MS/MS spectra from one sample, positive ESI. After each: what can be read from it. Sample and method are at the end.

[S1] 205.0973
188.0706 100 C11H10NO2+
146.0601 73 C9H8NO+
205.0986 16 C11H13N2O2+ (precursor)
120.0806 11
173.0715 10
144.0808 10 C10H10N+
163.9401 8
159.0918 8 C10H11N2+
146.9615 6
118.0650 6 C8H8N+
181.9512 6
132.0808 6 C9H10N+
60.0449 6
189.0742 3
160.0758 3 C10H10NO+
172.0974 2
69.0339 2
128.9513 2
151.0395 2
56.9653 2
84.9601 2
178.0502 2
158.9965 2
59.0494 2
70.0655 2
144.0444 2
69.0703 2
-> [M+H]+ of C11H12N2O2. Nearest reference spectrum Tryptophan, NC(Cc1c[nH]c2ccccc12)C(=O)O; the fit is partial, so an isomer is as likely. Could also be O=C(O)CNCc1c[nH]c2ccccc12. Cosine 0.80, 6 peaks. tR 1.2 min.

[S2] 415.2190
70.0654 100 C4H8N+
86.0965 34 C5H12N+
302.1333 26
155.0813 23 C7H11N2O2+
72.0811 16 C4H10N+
183.1494 16 C10H19N2O+
173.0919 13 C7H13N2O3+
116.0706 11 C5H10NO2+
415.2193 11 C18H31N4O7+ (precursor)
127.0867 10 C6H11N2O+
211.1451 8 C11H19N2O2+
201.0867 5 C8H13N2O4+
203.1023 4 C8H15N2O4+
129.1020 4
169.1331 4
197.1285 3
102.0551 3
190.0536 3
185.0910 3
98.0599 3
268.1656 3
284.7707 3
229.1553 3
316.1862 3
171.1137 2
231.0974 2
245.1148 2
187.1078 2
-> Ion C18H31N4O7+, likely [M+H]+ of C18H30N4O7; structure open. (p = 0.96). tR 1.2 min.

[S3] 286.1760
70.0655 100 C4H8N+
116.0707 84 C5H10NO2+
173.0922 74 C7H13N2O3+
127.0867 58 C6H11N2O+
86.0966 50 C5H12N+
149.0599 45 C9H9O2+
155.0816 38 C7H11N2O2+
130.0864 21 C6H12NO2+
286.1762 14 C13H24N3O4+ (precursor)
229.1549 13 C11H21N2O3+
187.1079 13 C8H15N2O3+
72.0810 10 C4H10N+
206.1181 7 C12H16NO2+
224.1285 7 C12H18NO3+
241.1546 6 C12H21N2O3+
128.0707 6 C6H10NO2+
171.1130 6 C8H15N2O2+
143.1181 4
103.0541 3
180.1386 3
55.0185 3
131.0492 3
117.0741 3
269.1491 3
129.1021 3
199.1813 2
-> Ion C13H24N3O4+, likely [M+H]+ of C13H23N3O4; structure open. (p = 0.93). tR 1.2 min.
Possible structures for C13H23N3O4 [M+H]+ (probability): 15% Gly-Pro-Ile, CCC(C)C(NC(=O)C1CCCN1C(=O)CN)C(=O)O; 10% Gly-Pro-Leu, CC(C)CC(NC(=O)C1CCCN1C(=O)CN)C(=O)O; 75% none of these

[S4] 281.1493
177.0547 100 C10H9O3+
120.0809 26 C8H10N+
281.1491 20 C14H21N2O4+ (precursor)
145.0284 19 C9H5O2+
86.0966 15 C5H12N+
263.1389 15 C14H19N2O3+
128.0705 12 C6H10NO2+
70.0655 12 C4H8N+
166.0871 10 C9H12NO2+
72.0814 10 C4H10N+
234.1136 8 C13H16NO3+
136.0623 8
149.0603 8 C9H9O2+
235.1086 7 C12H15N2O3+
84.0813 7 C5H10N+
240.0189 7
136.0763 7 C8H10NO+
105.1027 6 C4H13N2O+
200.0715 6 C12H10NO2+
258.0295 6
107.0494 6 C7H7O+
169.0498 4
129.1029 4
121.0653 3
88.0760 3
88.0394 3
213.0085 3
220.0980 3
-> Ion formula probably C14H21N2O4+. This ion alone may not settle the call. (p = 0.82). tR 1.3 min.

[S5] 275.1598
86.0965 100 C5H12N+
162.0762 78 C6H12NO4+
144.0656 36 C6H10NO3+
84.0445 12 C4H6NO+
275.1607 11 C12H23N2O5+ (precursor)
102.0548 5 C4H8NO2+
257.1490 5 C12H21N2O4+
69.0702 4 C5H9+
98.0601 4 C5H8NO+
116.0706 3 C5H10NO2+
70.0655 3 C4H8N+
163.0800 3
87.0999 3
243.1340 2 C11H19N2O4+
84.0809 2 C5H10N+
-> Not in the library, but it fragments like Leu-Glu (CC(C)CC(N)C(=O)NC(CCC(=O)O)C(=O)O) offset by +14.0157 = +CH2. (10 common, 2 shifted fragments) Likely C12H22N2O5, observed as [M+H]+. Reads as one more CH2 (methylated form or homolog). The scaffold is a hypothesis. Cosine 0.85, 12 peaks. tR 1.4 min.

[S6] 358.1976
116.0707 100 C5H10NO2+
70.0655 88 C4H8N+
86.0965 70 C5H12N+
215.1394 36 C10H19N2O3+
132.1020 34 C6H14NO2+
181.0972 32 C9H13N2O2+
209.0921 28 C10H13N2O3+
197.1287 26 C10H17N2O2+
130.0863 23 C6H12NO2+
72.0811 19 C4H10N+
309.0756 15
129.1024 15 C6H13N2O+
84.0446 15 C4H6NO+
341.1024 12
151.0392 12 C8H7O3+
129.0659 11 C5H9N2O2+
243.1335 10 C11H19N2O4+
196.1450 9 C10H18N3O+
281.0804 9
229.1551 9 C11H21N2O3+
102.0548 8 C4H8NO2+
269.0808 7
214.1551 7 C10H20N3O2+
242.1501 5 C11H20N3O3+
171.0587 5
255.1015 5
84.0809 5 C5H10N+
134.0452 5 C4H8NO4+
-> Ion C16H28N3O6+, likely [M+H]+ of C16H27N3O6; structure open. Class: Carboxylic acids and derivatives. (p = 0.97). tR 1.4 min.

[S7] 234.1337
104.0707 100 C4H10NO2+
234.1336 12 C10H20NO5+ (precursor)
216.1242 12 C10H18NO4+
202.1075 9 C9H16NO4+
184.0970 8 C9H14NO3+
88.0394 7 C3H6NO2+
130.0500 7 C5H8NO3+
72.0447 6 C3H6NO+
158.1177 5 C8H16NO2+
124.0758 5 C7H10NO+
103.0754 5 C5H11O2+
85.0650 4 C5H9O+
198.1125 4 C10H16NO3+
116.0344 4
90.0550 4
87.0441 3
86.0965 3
142.0864 2
86.0350 2
95.0493 2
-> The ion is C10H20NO5+. (p = 1.00). tR 1.4 min.

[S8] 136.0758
91.0543 100 C7H7+
136.0756 25 C8H10NO+ (precursor)
92.0575 4
122.0362 2
107.0491 2
-> The ion is C8H10NO+. (p = 1.00). tR 1.5 min.

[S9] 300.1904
116.0707 100 C5H10NO2+
86.0966 44 C5H12N+
157.1337 39 C8H17N2O+
70.0655 38 C4H8N+
89.0598 14
185.1287 10 C9H17N2O2+
179.0704 10
187.1078 8 C8H15N2O3+
133.0861 7
141.1022 6 C7H13N2O+
283.1751 5
147.0442 5 C9H7O2+
169.0975 5 C8H13N2O2+
229.1545 4 C11H21N2O3+
300.1911 3 C14H26N3O4+ (precursor)
211.0429 3
197.1283 3
72.0811 2
177.1124 2
-> Ion C14H26N3O4+, likely [M+H]+ of C14H25N3O4; structure open. Class: Carboxylic acids and derivatives. (p = 0.98). tR 1.5 min.
Possible structures for C14H25N3O4 [M+H]+ (probability): 50% Ala-Ile-Pro, CCC(C)C(NC(=O)C(C)N)C(=O)N1CCCC1C(=O)O; 4% Ala-Leu-Pro, CC(C)CC(NC(=O)C(C)N)C(=O)N1CCCC1C(=O)O; 3% Leu-Ala-Pro, CC(C)CC(N)C(=O)NC(C)C(=O)N1CCCC1C(=O)O; 43% none of these

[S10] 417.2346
86.0966 100 C5H12N+
72.0811 100 C4H10N+
203.0316 34
70.0655 19 C4H8N+
143.1180 18 C7H15N2O+
215.1392 14 C10H19N2O3+
171.1132 14 C8H15N2O2+
247.1294 14 C10H19N2O5+
148.0606 14 C5H10NO4+
229.1181 12 C10H17N2O4+
201.1233 10 C9H17N2O3+
243.1341 10 C11H19N2O4+
116.0706 10 C5H10NO2+
175.1081 10 C7H15N2O3+
187.1078 10 C8H15N2O3+
129.1021 9 C6H13N2O+
183.1127 9 C9H15N2O2+
189.1232 9 C8H17N2O3+
229.1540 8 C11H21N2O3+
185.1654 8 C10H21N2O+
102.0552 7 C4H8NO2+
175.0370 7
118.0864 6 C5H12NO2+
270.1807 6 C13H24N3O3+
136.0757 6 C8H10NO+
157.1338 5 C8H17N2O+
213.1600 5 C11H21N2O2+
185.1283 5 C9H17N2O2+
-> Ion C18H33N4O7+, likely [M+H]+ of C18H32N4O7; structure open. Class: Polypeptides. (p = 0.96). tR 1.5 min.

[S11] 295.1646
136.0758 100 C8H10NO+
120.0809 18 C8H10N+
150.0776 17
145.0608 7
86.0966 6 C5H12N+
119.0492 6 C8H7O+
130.0653 5
295.1646 5 C15H23N2O4+ (precursor)
91.0543 4 C7H7+
137.0794 4
190.0863 3
121.0649 3 C8H9O+
132.1019 2 C6H14NO2+
236.0919 2
-> [M+H]+ of C15H22N2O4. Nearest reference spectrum H-Tyr-Leu-OH, CC(C)CC(NC(=O)C(N)Cc1ccc(O)cc1)C(=O)O; the fit is partial, so an isomer is as likely. The spectrum does not separate it from H-Tyr-Ile-OH (CCC(C)C(NC(=O)C(N)Cc1ccc(O)cc1)C(=O)O). Class: Carboxylic acids and derivatives. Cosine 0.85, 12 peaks. tR 1.5 min.

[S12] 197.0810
151.0391 100 C8H7O3+
179.0705 35 C10H11O3+
73.0287 35 C3H5O2+
125.0598 26 C7H9O2+
137.0600 26 C8H9O2+
197.0808 16 C10H13O4+ (precursor)
147.0442 11 C9H7O2+
119.0494 9 C8H7O+
156.0291 8
84.0811 7
95.0491 6 C6H7O+
151.0754 5 C9H11O2+
91.0544 5 C7H7+
129.1022 5
72.0811 5
152.0699 5
152.0425 5
120.0810 4
70.0655 4
165.0554 4 C9H9O3+
141.0548 3
55.0184 3
109.0648 3
133.0286 3
110.0362 2
86.0964 2
179.1188 2
149.0594 2
-> The ion is C10H13O4+. Class: Organooxygen compounds. (p = 1.00). tR 1.6 min.

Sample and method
Source given for the study: environmental samples
Acquired on: Q Exactive
Preparation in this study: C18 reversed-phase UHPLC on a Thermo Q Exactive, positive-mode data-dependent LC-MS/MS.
Sample: method: C18 reversed-phase UHPLC, Q Exactive, positive mode
Data set: EMP 500 Metabolomics
